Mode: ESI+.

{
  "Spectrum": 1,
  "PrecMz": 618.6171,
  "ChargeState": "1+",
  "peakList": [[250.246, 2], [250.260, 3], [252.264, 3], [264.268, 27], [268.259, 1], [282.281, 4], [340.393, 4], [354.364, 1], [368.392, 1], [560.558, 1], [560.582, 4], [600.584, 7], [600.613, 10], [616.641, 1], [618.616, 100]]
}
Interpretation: Ion formula C41H80NO2+; adduct and structure open. Likely class: Sphingolipids. Observed at 524 s.
Peak formulas, by exact mass: 264.268: C18H34N+; 282.281: C18H36NO+; 340.393: C23H50N+; 600.613: C41H78NO+ (H2O lost); 618.616: C41H80NO2+ precursor

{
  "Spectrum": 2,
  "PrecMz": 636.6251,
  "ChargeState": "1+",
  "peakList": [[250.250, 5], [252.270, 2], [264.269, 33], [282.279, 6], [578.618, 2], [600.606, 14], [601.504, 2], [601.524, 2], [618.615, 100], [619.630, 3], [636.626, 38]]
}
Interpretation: Level 3: Cer 18:1;O2/23:0 | C41H81NO3 | [M+H]+. Observed at 524 s.
Peak formulas, by exact mass: 264.269: C18H34N+; 282.279: C18H36NO+; 600.606: C41H78NO+ (2 H2O lost); 618.615: C41H80NO2+ (H2O lost); 636.626: C41H82NO3+ precursor

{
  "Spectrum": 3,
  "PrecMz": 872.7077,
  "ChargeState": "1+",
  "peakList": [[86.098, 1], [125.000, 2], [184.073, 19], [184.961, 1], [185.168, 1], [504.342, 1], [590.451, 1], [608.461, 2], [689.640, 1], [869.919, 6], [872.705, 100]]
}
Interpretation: Fragments are those of a phosphatidylcholine. Mass fits PC 42:1, C50H98NO8P, as [M+H]+. Sum composition; the individual chains are not resolved. Observed at 527 s.
Peak formulas, by exact mass: 125.000: C2H6O4P+; 184.073: C5H15NO4P+; 608.461: C32H67NO7P+; 872.705: C50H99NO8P+ precursor

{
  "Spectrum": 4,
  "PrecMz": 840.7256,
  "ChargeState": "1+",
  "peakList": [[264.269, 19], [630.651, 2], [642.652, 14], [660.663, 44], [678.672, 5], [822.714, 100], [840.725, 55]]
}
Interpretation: C50H98NO8+; most likely C50H97NO8 as [M+H]+. No structure assigned. Likely class: Sphingolipids. Observed at 529 s.
Peak formulas, by exact mass: 264.269: C18H34N+; 642.652: C44H84NO+; 660.663: C44H86NO2+; 678.672: C44H88NO3+; 822.714: C50H96NO7+ (H2O lost); 840.725: C50H98NO8+ precursor

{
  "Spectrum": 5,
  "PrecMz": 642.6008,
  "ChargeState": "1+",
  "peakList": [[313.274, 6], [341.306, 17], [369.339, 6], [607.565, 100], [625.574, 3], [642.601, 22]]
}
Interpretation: C39H80NO5+; most likely C39H76O5 as [M+NH4]+. No structure assigned. Likely class: Glycerolipids. Observed at 532 s.
Peak formulas, by exact mass: 313.274: C19H37O3+; 341.306: C21H41O3+; 369.339: C23H45O3+; 607.565: C39H75O4+ (H2O + NH3 lost); 642.601: C39H80NO5+ precursor

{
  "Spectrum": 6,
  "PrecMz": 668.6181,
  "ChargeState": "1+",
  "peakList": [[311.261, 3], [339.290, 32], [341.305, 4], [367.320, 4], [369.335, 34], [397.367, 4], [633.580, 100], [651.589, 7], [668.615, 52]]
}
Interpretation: Level 3: DG 18:1_20:0 | C41H78O5 | [M+NH4]+. Observed at 535 s.
Peak formulas, by exact mass: 339.290: C21H39O3+; 341.305: C21H41O3+; 367.320: C23H43O3+; 369.335: C23H45O3+; 633.580: C41H77O4+ (H2O + NH3 lost); 651.589: C41H79O5+ (NH3 lost); 668.615: C41H82NO5+ precursor

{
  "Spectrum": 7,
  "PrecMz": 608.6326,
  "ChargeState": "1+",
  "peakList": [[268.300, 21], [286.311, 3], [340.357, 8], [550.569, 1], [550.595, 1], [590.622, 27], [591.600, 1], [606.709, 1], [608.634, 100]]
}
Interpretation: C40H82NO2+; most likely C40H81NO2 as [M+H]+. No structure assigned. Likely class: Fatty Acyls. Observed at 536 s.
Candidates for C40H81NO2 [M+H]+, with the chance of each: N-[(2S,3R)-3-hydroxyoctadecan-2-yl]docosanamide, CCCCCCCCCCCCCCCCCCCCCC(=O)NC(C)C(O)CCCCCCCCCCCCCCC, p=30%; CCCCCCCCCCCCCCCCCCCCCC(=O)NC(CO)CCCCCCCCCCCCCCCC (in silico), p=5%; other, p=65%
Peak formulas, by exact mass: 268.300: C18H38N+; 286.311: C18H40NO+; 340.357: C22H46NO+; 550.595: C37H76NO+ (C3H6O lost); 590.622: C40H80NO+ (H2O lost); 608.634: C40H82NO2+ precursor

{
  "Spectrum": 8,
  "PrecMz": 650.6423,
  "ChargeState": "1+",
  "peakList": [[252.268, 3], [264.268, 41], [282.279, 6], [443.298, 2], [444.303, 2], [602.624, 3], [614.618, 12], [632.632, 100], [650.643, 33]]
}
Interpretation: Fragments are those of a ceramide. Mass fits Cer 18:1;O2/24:0, C42H83NO3, as [M+H]+. Observed at 537 s.
Peak formulas, by exact mass: 264.268: C18H34N+; 282.279: C18H36NO+; 632.632: C42H82NO2+ (H2O lost); 650.643: C42H84NO3+ precursor

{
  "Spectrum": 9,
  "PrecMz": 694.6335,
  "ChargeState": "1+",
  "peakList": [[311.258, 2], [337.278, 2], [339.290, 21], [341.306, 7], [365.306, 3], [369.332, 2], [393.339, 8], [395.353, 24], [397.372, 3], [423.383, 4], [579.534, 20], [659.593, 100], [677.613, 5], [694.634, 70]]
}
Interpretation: Lipid: DG 18:1_22:1 (C43H80O5, [M+NH4]+). Observed at 538 s.
Peak formulas, by exact mass: 339.290: C21H39O3+; 341.306: C21H41O3+; 393.339: C25H45O3+; 395.353: C25H47O3+; 423.383: C27H51O3+; 579.534: C37H71O4+; 659.593: C43H79O4+ (H2O + NH3 lost); 677.613: C43H81O5+ (NH3 lost); 694.634: C43H84NO5+ precursor

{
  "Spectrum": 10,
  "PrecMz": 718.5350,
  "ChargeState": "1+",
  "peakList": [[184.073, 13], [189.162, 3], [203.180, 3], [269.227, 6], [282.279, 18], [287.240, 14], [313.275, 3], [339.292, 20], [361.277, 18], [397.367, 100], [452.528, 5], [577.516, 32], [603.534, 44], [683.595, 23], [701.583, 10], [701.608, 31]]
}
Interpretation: Ion formula probably C39H77NO8P+. Observed at 538 s.
Peak formulas, by exact mass: 184.073: C5H15NO4P+; 269.227: C20H29+; 282.279: C18H36NO+; 397.367: C25H49O3+; 577.516: C37H69O4+

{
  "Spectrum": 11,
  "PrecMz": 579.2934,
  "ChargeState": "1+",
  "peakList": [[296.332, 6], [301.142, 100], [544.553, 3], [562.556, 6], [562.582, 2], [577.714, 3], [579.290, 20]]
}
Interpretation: Ion formula C32H44NaO8+; adduct and structure open. Observed at 539 s.

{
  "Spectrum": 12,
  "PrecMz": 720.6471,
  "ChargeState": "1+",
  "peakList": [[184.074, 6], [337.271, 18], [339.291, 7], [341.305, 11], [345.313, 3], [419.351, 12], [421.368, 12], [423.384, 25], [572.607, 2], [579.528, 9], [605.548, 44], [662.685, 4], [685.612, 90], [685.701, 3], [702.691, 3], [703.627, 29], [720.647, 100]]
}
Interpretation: Fragments are those of a diacylglycerol. Mass fits DG 42:3, C45H82O5, as [M+NH4]+. Observed at 542 s.
Peak formulas, by exact mass: 339.291: C21H39O3+; 341.305: C21H41O3+; 419.351: C27H47O3+; 421.368: C27H49O3+; 423.384: C27H51O3+; 605.548: C39H73O4+; 685.612: C45H81O4+ (H2O + NH3 lost); 703.627: C45H83O5+ (NH3 lost); 720.647: C45H86NO5+ precursor

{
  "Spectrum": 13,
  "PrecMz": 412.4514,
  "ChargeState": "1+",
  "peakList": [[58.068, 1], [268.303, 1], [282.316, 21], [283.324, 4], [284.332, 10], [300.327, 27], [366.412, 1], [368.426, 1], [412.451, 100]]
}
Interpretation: C27H58NO+; most likely C27H58NO as [M]+. No structure assigned. Likely class: Organonitrogen compounds. Observed at 544 s.
Peak formulas, by exact mass: 282.316: C19H40N+; 284.332: C19H42N+; 300.327: C19H42NO+; 368.426: C25H54N+ (C2H4O lost); 412.451: C27H58NO+ precursor

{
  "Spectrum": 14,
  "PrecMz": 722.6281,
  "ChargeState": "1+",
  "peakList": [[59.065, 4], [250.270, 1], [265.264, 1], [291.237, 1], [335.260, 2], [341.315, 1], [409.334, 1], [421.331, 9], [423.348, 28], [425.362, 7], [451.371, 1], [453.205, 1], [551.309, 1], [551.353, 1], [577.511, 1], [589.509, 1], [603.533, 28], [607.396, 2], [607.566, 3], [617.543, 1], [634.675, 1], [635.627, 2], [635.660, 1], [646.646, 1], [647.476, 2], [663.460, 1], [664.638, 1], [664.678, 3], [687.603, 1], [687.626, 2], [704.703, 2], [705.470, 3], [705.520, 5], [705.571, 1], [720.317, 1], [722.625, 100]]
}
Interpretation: C44H84NO6+; most likely C44H80O6 as [M+NH4]+. No structure assigned. Likely class: Glycerolipids. Observed at 547 s.
Peak formulas, by exact mass: 335.260: C21H35O3+; 421.331: C26H45O4+; 423.348: C26H47O4+; 425.362: C26H49O4+; 603.533: C39H71O4+; 607.566: C39H75O4+; 722.625: C44H84NO6+ precursor

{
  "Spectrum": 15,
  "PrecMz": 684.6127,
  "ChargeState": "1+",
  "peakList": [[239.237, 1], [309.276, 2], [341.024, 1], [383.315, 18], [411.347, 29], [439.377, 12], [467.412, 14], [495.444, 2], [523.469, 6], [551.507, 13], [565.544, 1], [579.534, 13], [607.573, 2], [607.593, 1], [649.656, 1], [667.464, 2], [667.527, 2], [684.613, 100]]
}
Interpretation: Ion formula C41H82NO6+; adduct and structure open. Likely class: Glycerolipids. Observed at 550 s.
Peak formulas, by exact mass: 383.315: C23H43O4+; 411.347: C25H47O4+; 439.377: C27H51O4+; 467.412: C29H55O4+; 495.444: C31H59O4+; 523.469: C33H63O4+; 579.534: C37H71O4+; 684.613: C41H82NO6+ precursor

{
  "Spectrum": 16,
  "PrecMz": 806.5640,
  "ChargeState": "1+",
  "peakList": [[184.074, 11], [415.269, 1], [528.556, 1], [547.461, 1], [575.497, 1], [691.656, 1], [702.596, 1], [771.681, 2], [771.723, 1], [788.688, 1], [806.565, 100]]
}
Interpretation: Fragments are those of a phosphatidylcholine. Mass fits PC 38:6, C46H80NO8P, as [M+H]+. Sum composition; the individual chains are not resolved. Observed at 550 s.
Peak formulas, by exact mass: 184.074: C5H15NO4P+; 806.565: C46H81NO8P+ precursor

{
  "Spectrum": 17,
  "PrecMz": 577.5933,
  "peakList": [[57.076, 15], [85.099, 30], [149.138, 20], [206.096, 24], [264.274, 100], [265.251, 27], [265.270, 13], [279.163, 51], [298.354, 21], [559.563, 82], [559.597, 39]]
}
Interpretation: No confident match or formula. Observed at 552 s.

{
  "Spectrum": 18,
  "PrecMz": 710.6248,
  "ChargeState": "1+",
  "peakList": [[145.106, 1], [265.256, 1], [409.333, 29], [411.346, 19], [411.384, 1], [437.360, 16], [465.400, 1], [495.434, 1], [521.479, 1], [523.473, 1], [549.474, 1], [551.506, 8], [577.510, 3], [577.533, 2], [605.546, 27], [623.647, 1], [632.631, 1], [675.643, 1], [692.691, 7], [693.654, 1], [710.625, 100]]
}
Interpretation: Lipid: TG 40:1 (C43H80O6, [M+NH4]+). Observed at 556 s.
Peak formulas, by exact mass: 409.333: C25H45O4+; 411.346: C25H47O4+; 437.360: C27H49O4+; 523.473: C33H63O4+; 551.506: C35H67O4+; 577.533: C41H69O+; 605.546: C39H73O4+; 710.625: C43H84NO6+ precursor

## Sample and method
Organism: Mus musculus
Strain: C57BL/6
Treatment: high-fat diet plus streptozotocin
Material: dorsal root ganglia
Time: 16 weeks of age
Data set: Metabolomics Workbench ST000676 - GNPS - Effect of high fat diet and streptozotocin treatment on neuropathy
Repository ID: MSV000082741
